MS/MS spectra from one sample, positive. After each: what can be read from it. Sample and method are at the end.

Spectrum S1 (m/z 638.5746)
71.0860	10	C5H11+
81.0700	7	C6H9+
95.0864	11	C7H11+
245.2299	8
263.2364	12	C18H31O+
264.2680	9	C18H34N+
337.2759	100
339.2898	11	C21H39O3+
341.3038	96	C21H41O3+
603.5339	61	C39H71O4+ (loss of H2O + NH3)
Annotation: Composition C39H76NO5+; not identified further. Class: Glycerolipids. (p = 1.00). RT = 427 s

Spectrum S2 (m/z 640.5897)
85.0986	30
95.0869	19
111.1206	10
151.1487	11	C11H19+
339.2870	79
339.3510	10
340.2884	8
341.3035	100	C21H41O3+
605.5499	55	C39H73O4+ (loss of H2O + NH3)
606.5503	8
Annotation: diacylglycerol; DG 18:0_18:1; C39H74O5; [M+NH4]+. RT = 461 s

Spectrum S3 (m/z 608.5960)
135.1122	6
236.2349	6
238.2473	7
250.2496	10
252.2658	8
264.2670	100
266.2665	6
282.2807	12	C18H36NO+
560.5788	8	C38H74NO+ (loss of CH4O2)
590.5810	19
Annotation: Lipid: Cer 18:1;O2/21:0 (C39H77NO3, [M+H]+). RT = 447 s

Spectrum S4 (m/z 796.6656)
57.0696	18	C4H9+
184.0713	56
264.2679	54	C18H34N+
480.2982	12
524.8288	11
604.5702	18	C39H74NO3+
616.5908	100	C37H78NO5+
618.6077	24	C45H78+•
634.6068	39	C45H78O+•
796.6541	90
Annotation: Head-group and chain ions give hexosylceramide: HexCer 18:1;O2/23:1, C47H89NO8, [M+H]+. Double-bond positions are not determined. RT = 436 s

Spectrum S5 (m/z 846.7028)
60.0452	8	C2H6NO+
265.2538	9	C18H33O+
282.2795	10	C18H36NO+
426.4020	6
618.6198	7	C41H80NO2+
648.6365	18
666.6350	82	C46H82O2+•
667.6411	10
684.6510	100	C42H86NO5+
685.6607	9
Annotation: Ion C48H96NO10+, likely [M+H]+ of C48H95NO10; structure open. Class: Sphingolipids. (p = 0.91). RT = 436 s

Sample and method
Species: Canis lupus familiaris
Method: LC-QTOF CSH column, positive mode, MS/MS
Material: duodenum contents (pooled)
Title: Metabolomics Workbench ST000328 - GNPS - Primary metabolites at different points along dog gastrointestinal tract (CSH chromatography)
